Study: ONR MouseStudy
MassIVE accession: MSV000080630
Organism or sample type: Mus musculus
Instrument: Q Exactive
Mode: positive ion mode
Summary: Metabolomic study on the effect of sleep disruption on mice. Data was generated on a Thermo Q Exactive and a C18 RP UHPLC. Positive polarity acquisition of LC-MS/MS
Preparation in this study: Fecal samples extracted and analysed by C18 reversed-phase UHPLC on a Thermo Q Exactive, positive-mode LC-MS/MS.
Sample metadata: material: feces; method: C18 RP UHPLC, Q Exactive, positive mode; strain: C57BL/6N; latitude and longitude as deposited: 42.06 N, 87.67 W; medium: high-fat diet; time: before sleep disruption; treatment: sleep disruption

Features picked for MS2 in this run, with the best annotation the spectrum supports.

{"id": "F1", "parent_mz": 405.2634, "z": "1+", "rt_sec": 202, "peakList": [[369.2424, 1.000, "C24H33O3+ loss of 2 H2O"], [351.2318, 0.749, "C24H31O2+ loss of 3 H2O"], [387.2531, 0.582, "C24H35O4+ loss of H2O"], [370.2463, 0.323], [333.2216, 0.296, "C24H29O+ loss of H8O4"], [95.0856, 0.241, "C7H11+"], [352.2346, 0.224], [81.0701, 0.203], [209.1327, 0.181, "C16H17+"], [388.2571, 0.175], [107.0856, 0.163, "C8H11+"], [145.1012, 0.142, "C11H13+"], [133.1010, 0.135, "C10H13+"], [199.1481, 0.133, "C15H19+"]]}
Annotation: Level 3: related to the [M+H-2H2O]+ ion of 3alpha,6beta,7beta,12alpha-Tetrahydroxy-5beta-cholan-24-oic Acid, CC(CCC(=O)O)C1CCC2C3C(O)C(O)C4CC(O)CCC4(C)C3CC(O)C12C, with +O (+15.9949 Da). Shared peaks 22, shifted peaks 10. That gives C24H37O5+. Treat the relationship as a lead only.

{"id": "F2", "parent_mz": 359.2577, "z": "1+", "rt_sec": 203, "peakList": [[341.2480, 1.000, "C23H33O2+ loss of H2O"], [225.1485, 0.618, "C13H21O3+"], [207.1383, 0.459, "C13H19O2+"], [342.2498, 0.350], [95.0855, 0.348, "C7H11+"], [171.1169, 0.331, "C13H15+"], [161.1329, 0.293, "C12H17+"], [81.0700, 0.292, "C6H9+"], [107.0854, 0.263, "C8H11+"], [149.0964, 0.242, "C10H13O+"], [119.0856, 0.240, "C9H11+"], [105.0700, 0.238, "C8H9+"], [145.1008, 0.218, "C11H13+"], [147.1170, 0.201, "C11H15+"]]}
Annotation: Ion formula C23H35O3+; adduct and structure open.

{"id": "F3", "parent_mz": 485.3275, "z": "1+", "rt_sec": 206, "peakList": [[191.1430, 1.000, "C13H19O+"], [199.1479, 0.961, "C15H19+"], [119.0856, 0.916, "C9H11+"], [187.1479, 0.863, "C14H19+"], [173.1324, 0.815, "C13H17+"], [145.1011, 0.809, "C11H13+"], [159.1170, 0.751, "C12H15+"], [359.1599, 0.649], [107.0855, 0.635, "C8H11+"], [95.0855, 0.630, "C7H11+"], [201.1637, 0.621, "C15H21+"], [185.1325, 0.607, "C14H17+"], [189.1272, 0.513, "C13H17O+"], [175.1481, 0.509, "C13H19+"]]}
Annotation: Ion formula C30H45O5+; adduct and structure open.

{"id": "F4", "parent_mz": 538.3406, "z": "1+", "rt_sec": 211, "peakList": [[148.0603, 1.000, "C5H10NO4+"], [130.0499, 0.525, "C5H8NO3+"], [102.0550, 0.229, "C4H8NO2+"], [84.0445, 0.202, "C4H6NO+"], [502.3176, 0.192, "C29H44NO6+ loss of 2 H2O"], [337.2518, 0.105], [126.0223, 0.098], [484.3098, 0.095], [159.1168, 0.095, "C12H15+"], [81.0700, 0.095, "C6H9+"], [107.0856, 0.094, "C8H11+"], [95.0855, 0.091, "C7H11+"], [145.1009, 0.076, "C11H13+"], [148.0039, 0.048]]}
Annotation: C29H47NO8, [M+H]+: Glu-aMCA or an isomer (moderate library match). CC(CCC(=O)NC(CCC(=O)O)C(=O)O)C1CCC2C3C(O)C(O)C4CC(O)CCC4(C)C3CCC12C

{"id": "F5", "parent_mz": 320.2580, "z": "1+", "rt_sec": 211, "peakList": [[320.2582, 1.000, "C20H34NO2+ (precursor)"], [91.0542, 0.505, "C7H7+"], [228.1958, 0.279, "C13H26NO2+ loss of C7H8"], [58.0656, 0.155, "C3H8N+"], [92.0574, 0.049], [301.1523, 0.043], [229.1995, 0.022], [133.1011, 0.014], [109.1010, 0.014], [83.0857, 0.012], [159.1163, 0.012], [215.9607, 0.011], [248.9757, 0.011], [95.0853, 0.011]]}
Annotation: Likely formula C20H34NO2 ([M]+, ion C20H34NO2+). Likely class: Benzene and substituted derivatives.
Structure candidates for C20H34NO2 [M]+, most likely first: 0.17 C[N+](C)(CCCCCCCCCCC(=O)O)Cc1ccccc1 (in silico) | 0.83 other

{"id": "F6", "parent_mz": 428.2096, "z": "1+", "rt_sec": 214, "peakList": [[165.0911, 1.000, "C10H13O2+"], [166.0945, 0.117], [276.1259, 0.096, "C12H22NO4S+"], [126.0219, 0.055, "C2H8NO3S+"], [123.1168, 0.053, "C9H15+"], [206.0486, 0.030], [137.0962, 0.024], [109.1013, 0.023], [151.1120, 0.020]]}
Annotation: Ion formula C21H34NO6S+; adduct and structure open.

{"id": "F7", "parent_mz": 313.2141, "z": "1+", "rt_sec": 215, "peakList": [[313.2156, 1.000, "C21H29O2+ (precursor)"], [81.0700, 0.484, "C6H9+"], [159.1167, 0.359, "C12H15+"], [253.1946, 0.332, "C19H25+ loss of C2H4O2"], [268.0969, 0.321], [295.2044, 0.318, "C21H27O+ loss of H2O"], [161.1324, 0.309, "C12H17+"], [95.0856, 0.266, "C7H11+"], [133.1012, 0.247, "C10H13+"], [171.1168, 0.239, "C13H15+"], [83.0858, 0.145, "C6H11+"], [105.0700, 0.139, "C8H9+"], [119.0854, 0.138, "C9H11+"], [147.1166, 0.138, "C11H15+"]]}
Annotation: Ion formula probably C21H29O2+. This ion alone may not settle the call.

{"id": "F8", "parent_mz": 484.2428, "z": "1+", "rt_sec": 216, "peakList": [[359.1602, 1.000, "C19H23N2O5+"], [360.1632, 0.232], [331.1647, 0.225, "C18H23N2O4+"], [180.1019, 0.158, "C10H14NO2+"], [166.0863, 0.098, "C9H12NO2+"], [152.0706, 0.091, "C8H10NO2+"], [303.1695, 0.067, "C17H23N2O3+"], [271.1436, 0.053, "C16H19N2O2+"], [332.1674, 0.048], [194.0808, 0.046, "C10H12NO3+"], [126.0218, 0.033], [299.1376, 0.028], [465.2854, 0.026], [313.1533, 0.025]]}
Annotation: Likely formula C26H33N3O6 ([M+H]+, ion C26H34N3O6+). Likely class: Tetrapyrroles and derivatives.

{"id": "F9", "parent_mz": 424.3053, "z": "1+", "rt_sec": 218, "peakList": [[371.2581, 1.000, "C24H35O3+ loss of 2 H2O + NH3"], [353.2475, 0.497, "C24H33O2+ loss of H9NO3"], [372.2614, 0.256], [335.2364, 0.164, "C24H31O+ loss of H11NO4"], [354.2511, 0.096], [389.2688, 0.057, "C24H37O4+ loss of H2O + NH3"], [424.3073, 0.056, "C24H42NO5+ (precursor)"], [159.1166, 0.055, "C12H15+"], [157.1014, 0.049, "C12H13+"], [145.1010, 0.048, "C11H13+"], [95.0855, 0.048, "C7H11+"], [317.2253, 0.047], [211.1478, 0.042, "C16H19+"], [369.2414, 0.039]]}
Annotation: Ion formula C24H42NO5+; adduct and structure open. Likely class: Steroids and steroid derivatives. Possibly formed in the source.

{"id": "F10", "parent_mz": 509.2159, "z": "1+", "rt_sec": 219, "peakList": [[411.2506, 1.000, "C24H36NaO4+ loss of H2O4S"], [429.2609, 0.534, "C24H38NaO5+ loss of SO3"], [412.2539, 0.286], [430.2642, 0.156], [99.0807, 0.029], [81.0700, 0.022]]}
Annotation: Likely formula C24H38O8S ([M+Na]+, ion C24H38NaO8S+). Likely class: Steroids and steroid derivatives.
Structure candidates for C24H38O8S [M+Na]+, most likely first: 0.13 CC(CCC(=O)O)C1CCC2C3C(O)CC4CC(OS(=O)(=O)O)CCC4(C)C3CC(=O)C12C (in silico) | 0.13 CC(CCC(=O)O)C1CCC2C3C(OS(=O)(=O)O)CC4CC(=O)CCC4(C)C3CC(O)C12C | 0.03 CC(CCC(=O)O)C1CCC2C3C(=O)CC4CC(O)CCC4(C)C3CC(OS(=O)(=O)O)C12C (in silico) | 0.71 other

{"id": "F11", "parent_mz": 505.3516, "z": "1+", "rt_sec": 221, "peakList": [[355.2632, 1.000, "C24H35O2+"], [373.2737, 0.433, "C24H37O3+"], [159.1169, 0.114, "C12H15+"], [213.1637, 0.090, "C16H21+"], [371.2585, 0.088, "C24H35O3+"], [107.0855, 0.072, "C8H11+"], [337.2518, 0.067], [145.1012, 0.067, "C11H13+"], [199.1480, 0.066, "C15H19+"], [119.0856, 0.064, "C9H11+"], [133.1012, 0.059, "C10H13+"], [95.0855, 0.058, "C7H11+"], [161.1324, 0.057, "C12H17+"], [173.1324, 0.056, "C13H17+"]]}
Annotation: Ion formula C30H49O6+; adduct and structure open.

{"id": "F12", "parent_mz": 594.4003, "z": "1+", "rt_sec": 223, "peakList": [[205.1588, 1.000, "C14H21O+"], [189.1635, 0.913, "C14H21+"], [199.1477, 0.756, "C15H19+"], [180.1019, 0.723, "C10H14NO2+"], [485.3249, 0.690, "C30H45O5+"], [439.3209, 0.581], [421.3107, 0.570], [457.3315, 0.563, "C29H45O4+"], [159.1167, 0.518, "C12H15+"], [203.1433, 0.512, "C14H19O+"], [187.1482, 0.489, "C14H19+"], [303.1691, 0.436], [177.1640, 0.401, "C13H21+"], [126.0219, 0.396]]}
Annotation: Ion formula C33H56NO8+; adduct and structure open.
